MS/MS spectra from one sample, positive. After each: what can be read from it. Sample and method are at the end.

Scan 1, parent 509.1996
217.083:4
227.052:15 C8H12NaO6+
245.114:4
269.115:22 C15H18NaO3+
273.108:4
287.125:22 C15H20NaO4+
305.136:100 C15H22NaO5+
339.102:3
340.111:4
347.076:38
434.155:3
449.176:8 C21H30NaO9+ (loss of C2H4O2)
475.192:7
477.175:9 C22H30NaO10+ (loss of CH4O)
491.189:6 C23H32NaO10+ (loss of H2O)
492.197:11 C23H33NaO10+•
509.197:62 C23H34NaO11+ (precursor)
C23H34NaO11+; most likely C23H34O11 as [M+Na]+. No structure assigned. Confidence 0.94. tR 4.6 min.
Chance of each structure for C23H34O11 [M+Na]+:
C=C1C(=O)OC(CC(C)=O)C1CC(=O)C(C)CCCOC1OC(COC(C)=O)C(O)C(O)C1O: 0.32
other: 0.68

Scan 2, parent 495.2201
202.204:2
227.052:23 C8H12NaO6+
255.135:5 C15H20NaO2+
273.146:27 C15H22NaO3+
291.156:67 C15H24NaO4+
394.268:2
495.219:100 C23H36NaO10+ (precursor)
C23H36NaO10+; most likely C23H36O10 as [M+Na]+. No structure assigned. Confidence 0.99. tR 4.7 min.

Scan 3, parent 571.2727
261.183:1 C15H26NaO2+
333.079:11 C11H18NaO10+
335.095:4 C11H20NaO10+
353.157:1 C16H26NaO7+
439.232:1 C21H36NaO8+
485.199:12 C21H34NaO11+ (loss of C5H10O)
571.272:100 C26H44NaO12+ (precursor)
C26H44NaO12+; most likely C26H44O12 as [M+Na]+. No structure assigned. Confidence 0.90. tR 4.5 min.

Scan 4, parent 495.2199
227.052:28 C8H12NaO6+
255.135:5 C15H20NaO2+
273.146:31 C15H22NaO3+
291.156:86 C15H24NaO4+
495.220:100 C23H36NaO10+ (precursor)
C23H36NaO10+; most likely C23H36O10 as [M+Na]+. No structure assigned. Confidence 0.99. tR 4.6 min.

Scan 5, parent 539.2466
189.052:32 C9H10NaO3+
193.120:4 C10H18NaO2+
368.107:80 C15H21NaO9+•
369.115:100 C15H22NaO9+
539.245:92 C25H40NaO11+ (precursor)
C25H40NaO11+; most likely C25H40O11 as [M+Na]+. No structure assigned. Confidence 0.97. tR 4.7 min.

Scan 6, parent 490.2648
187.148:10 C14H19+
205.071:4 C8H13O6+
215.143:18 C15H19O+
233.153:100 C15H21O2+
C23H40NO10+; most likely C23H36O10 as [M+NH4]+. No structure assigned. Class: Prenol lipids. Confidence 0.99. tR 4.6 min.

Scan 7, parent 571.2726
261.183:1 C15H26NaO2+
333.079:29 C11H18NaO10+
335.094:12 C11H20NaO10+
485.199:2 C21H34NaO11+ (loss of C5H10O)
571.272:100 C26H44NaO12+ (precursor)
C26H44NaO12+; most likely C26H44O12 as [M+Na]+. No structure assigned. Confidence 0.98. tR 4.5 min.

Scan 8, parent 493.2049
227.053:21 C8H12NaO6+
247.133:11 C15H19O3+
253.120:15 C15H18NaO2+
271.130:21 C15H20NaO3+
289.141:100 C15H22NaO4+
347.039:4
493.204:74 C23H34NaO10+ (precursor)
C23H34NaO10+; most likely C23H34O10 as [M+Na]+. No structure assigned. Confidence 0.98. tR 4.5 min.

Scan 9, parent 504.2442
69.034:7 C4H5O+
93.070:7 C7H9+
97.029:5 C5H5O2+
109.029:14 C6H5O2+
127.039:15 C6H7O3+
159.117:6 C12H15+
183.117:7 C14H15+
185.133:15 C14H17+
187.060:23 C8H11O5+
187.112:12 C13H15O+
201.127:15 C14H17O+
205.122:51 C13H17O2+
213.128:8 C15H17O+
229.122:15 C15H17O2+
231.138:100 C15H19O2+
247.133:43 C15H19O3+
248.140:6
265.144:17 C15H21O4+
C23H38NO11+; most likely C23H34O11 as [M+NH4]+. No structure assigned. Class: Prenol lipids. Confidence 0.99. tR 4.6 min.

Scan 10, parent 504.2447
109.029:4
127.039:4 C6H7O3+
187.060:7 C8H11O5+
187.112:14 C13H15O+
201.127:5 C14H17O+
205.122:20 C13H17O2+
210.157:3
229.122:9 C15H17O2+
231.138:7 C15H19O2+
247.133:100 C15H19O3+
265.143:46 C15H21O4+
C23H38NO11+; most likely C23H34O11 as [M+NH4]+. No structure assigned. Confidence 0.99. tR 4.6 min.

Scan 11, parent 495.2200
227.052:27 C8H12NaO6+
255.135:5 C15H20NaO2+
273.146:29 C15H22NaO3+
291.156:82 C15H24NaO4+
495.220:100 C23H36NaO10+ (precursor)
C23H36NaO10+; most likely C23H36O10 as [M+Na]+. No structure assigned. Confidence 0.99. tR 4.6 min.

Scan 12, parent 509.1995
227.052:14 C8H12NaO6+
269.115:7 C15H18NaO3+
287.126:10 C15H20NaO4+
305.136:100 C15H22NaO5+
509.199:49 C23H34NaO11+ (precursor)
C23H34NaO11+; most likely C23H34O11 as [M+Na]+. No structure assigned. Confidence 0.98. tR 4.4 min.
Chance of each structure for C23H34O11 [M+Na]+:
C=C1C(=O)OC(CC(C)=O)C1CC(=O)C(C)CCCOC1OC(COC(C)=O)C(O)C(O)C1O: 0.32
other: 0.68

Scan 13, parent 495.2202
227.052:21 C8H12NaO6+
273.146:19 C15H22NaO3+
291.156:100 C15H24NaO4+
451.191:6
495.222:100 C23H36NaO10+ (precursor)
C23H36NaO10+; most likely C23H36O10 as [M+Na]+. No structure assigned. Confidence 0.99. tR 4.5 min.

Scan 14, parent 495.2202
227.052:16 C8H12NaO6+
273.146:13 C15H22NaO3+
291.156:100 C15H24NaO4+
495.220:90 C23H36NaO10+ (precursor)
C23H36NaO10+; most likely C23H36O10 as [M+Na]+. No structure assigned. Confidence 0.99. tR 4.4 min.

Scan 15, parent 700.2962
109.029:11 C6H5O2+
127.039:10 C6H7O3+
147.044:100 C9H7O2+
175.112:8 C12H15O+
183.117:8 C14H15+
199.060:11 C9H11O5+
211.112:8 C15H15O+
229.122:43 C15H17O2+
247.133:40 C15H19O3+
329.153:13 C23H21O2+
331.169:25 C23H23O2+
347.164:17 C23H23O3+
349.180:7 C23H25O3+
357.148:13 C24H21O3+
375.159:43 C24H23O4+
393.169:39 C24H25O5+
411.180:20 C24H27O6+
519.201:10 C30H31O8+
C36H46NO13+; most likely C36H42O13 as [M+NH4]+. No structure assigned. Confidence 0.95. tR 4.7 min.

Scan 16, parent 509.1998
287.125:3
305.136:100 C15H22NaO5+
347.076:10
509.198:49 C23H34NaO11+ (precursor)
C23H34NaO11+; most likely C23H34O11 as [M+Na]+. No structure assigned. Confidence 0.98. tR 4.5 min.
Chance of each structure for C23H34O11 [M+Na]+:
C=C1C(=O)OC(CC(C)=O)C1CC(=O)C(C)CCCOC1OC(COC(C)=O)C(O)C(O)C1O: 0.32
other: 0.68

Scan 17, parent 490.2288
135.080:8 C9H11O+
147.081:4
147.117:4 C11H15+
149.096:4
171.117:16 C13H15+
189.127:21 C13H17O+
207.138:100 C13H19O2+
490.234:8 C22H36NO11+ (precursor)
C22H36NO11+; most likely C22H32O11 as [M+NH4]+. No structure assigned. Confidence 0.94. tR 4.4 min.

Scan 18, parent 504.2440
187.112:19 C13H15O+
201.127:9 C14H17O+
205.071:4
205.122:50 C13H17O2+
229.122:11 C15H17O2+
231.138:12 C15H19O2+
247.133:100 C15H19O3+
265.143:37 C15H21O4+
C23H38NO11+; most likely C23H34O11 as [M+NH4]+. No structure assigned. Confidence 0.99. tR 4.4 min.

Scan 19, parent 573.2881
147.044:2 C9H7O2+
263.198:2 C15H28NaO2+
333.079:50 C11H18NaO10+
335.094:18 C11H20NaO10+
573.288:100 C26H46NaO12+ (precursor)
C26H46NaO12+; most likely C26H46O12 as [M+Na]+. No structure assigned. Confidence 0.97. tR 4.7 min.

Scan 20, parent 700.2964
109.029:11 C6H5O2+
127.039:10 C6H7O3+
147.044:100 C9H7O2+
183.117:7 C14H15+
199.060:11 C9H11O5+
229.122:44 C15H17O2+
247.133:39 C15H19O3+
329.153:12 C23H21O2+
331.169:21 C23H23O2+
347.163:14 C23H23O3+
349.180:7 C23H25O3+
357.149:13 C24H21O3+
365.175:8 C23H25O4+
375.159:41 C24H23O4+
393.169:35 C24H25O5+
411.179:19 C24H27O6+
519.200:9 C30H31O8+
537.214:7 C30H33O9+
C36H46NO13+; most likely C36H42O13 as [M+NH4]+. No structure assigned. Confidence 0.95. tR 4.7 min.

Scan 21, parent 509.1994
227.052:34 C8H12NaO6+
245.115:6 C13H18NaO3+
252.112:4
269.115:19 C15H18NaO3+
271.130:3
287.125:21 C15H20NaO4+
288.132:4
305.136:100 C15H22NaO5+
339.104:4 C14H20NaO8+
340.113:3
434.153:3
449.177:6 C21H30NaO9+ (loss of C2H4O2)
475.195:4
477.173:9 C22H30NaO10+ (loss of CH4O)
491.188:3
492.197:8
509.199:62 C23H34NaO11+ (precursor)
C23H34NaO11+; most likely C23H34O11 as [M+Na]+. No structure assigned. Confidence 0.94. tR 4.4 min.
Chance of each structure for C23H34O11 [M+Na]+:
C=C1C(=O)OC(CC(C)=O)C1CC(=O)C(C)CCCOC1OC(COC(C)=O)C(O)C(O)C1O: 0.32
other: 0.68

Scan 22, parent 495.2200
167.031:3 C6H8NaO4+
227.052:10 C8H12NaO6+
255.135:4 C15H20NaO2+
273.146:20 C15H22NaO3+
291.156:55 C15H24NaO4+
333.060:16
495.220:100 C23H36NaO10+ (precursor)
C23H36NaO10+; most likely C23H36O10 as [M+Na]+. No structure assigned. Confidence 0.96. tR 4.6 min.

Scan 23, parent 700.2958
109.029:13 C6H5O2+
127.039:10 C6H7O3+
147.044:100 C9H7O2+
157.101:9 C12H13+
181.049:8 C9H9O4+
199.060:8 C9H11O5+
229.122:24 C15H17O2+
247.133:16 C15H19O3+
309.097:8 C15H17O7+
321.148:9 C21H21O3+
329.153:8 C23H21O2+
339.157:6
347.164:18 C23H23O3+
357.149:10 C24H21O3+
375.158:19 C24H23O4+
393.169:25 C24H25O5+
411.181:18 C24H27O6+
537.211:8 C30H33O9+
C36H46NO13+; most likely C36H42O13 as [M+NH4]+. No structure assigned. Confidence 0.94. tR 4.6 min.

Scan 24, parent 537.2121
107.049:24 C7H7O+
109.029:15 C6H5O2+
127.039:13 C6H7O3+
147.044:100 C9H7O2+
157.101:24 C12H13+
159.044:14 C10H7O2+
183.117:16 C14H15+
207.117:12 C16H15+
216.115:12 C14H16O2+•
229.122:28 C15H17O2+
301.158:37 C22H21O+
329.153:83 C23H21O2+
347.164:44 C23H23O3+
357.148:44 C24H21O3+
375.159:65 C24H23O4+
491.208:14 C29H31O7+ (loss of CH2O2)
519.201:63 C30H31O8+ (loss of H2O)
537.209:55 C30H33O9+ (precursor)
Composition C30H33O9+; not identified further. Confidence 0.95. tR 4.5 min.

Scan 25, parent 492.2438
85.029:30 C4H5O2+
97.029:13 C5H5O2+
97.065:38 C6H9O+
105.019:33 C3H5O4+
109.029:19 C6H5O2+
109.065:60 C7H9O+
109.102:16 C8H13+
127.039:46 C6H7O3+
133.101:46 C10H13+
139.112:15 C9H15O+
145.049:19 C6H9O4+
149.132:19 C11H17+
153.091:26 C9H13O2+
173.132:67 C13H17+
191.143:100 C13H19O+
209.153:73 C13H21O2+
227.164:34 C13H23O3+
231.050:16 C9H11O7+
C22H38NO11+; most likely C22H34O11 as [M+NH4]+. No structure assigned. Confidence 0.99. tR 4.4 min.

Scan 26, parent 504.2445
127.039:3
187.060:5 C8H11O5+
187.112:12 C13H15O+
201.127:4 C14H17O+
205.122:16 C13H17O2+
229.122:8 C15H17O2+
247.133:100 C15H19O3+
265.143:44 C15H21O4+
C23H38NO11+; most likely C23H34O11 as [M+NH4]+. No structure assigned. Confidence 0.99. tR 4.6 min.

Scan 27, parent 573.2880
147.044:5 C9H7O2+
229.122:1
263.197:2
333.079:44 C11H18NaO10+
335.094:17 C11H20NaO10+
573.288:100 C26H46NaO12+ (precursor)
C26H46NaO12+; most likely C26H46O12 as [M+Na]+. No structure assigned. Confidence 0.96. tR 4.7 min.

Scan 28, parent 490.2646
187.148:11 C14H19+
205.071:4 C8H13O6+
215.143:17 C15H19O+
233.153:100 C15H21O2+
C23H40NO10+; most likely C23H36O10 as [M+NH4]+. No structure assigned. Class: Prenol lipids. Confidence 0.99. tR 4.6 min.

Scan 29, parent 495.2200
227.052:18 C8H12NaO6+
273.146:14 C15H22NaO3+
291.156:100 C15H24NaO4+
495.220:88 C23H36NaO10+ (precursor)
C23H36NaO10+; most likely C23H36O10 as [M+Na]+. No structure assigned. Confidence 0.99. tR 4.4 min.

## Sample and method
Organism: Tetraneuris herbacea
MS platform: Orbitrap Fusion
Sample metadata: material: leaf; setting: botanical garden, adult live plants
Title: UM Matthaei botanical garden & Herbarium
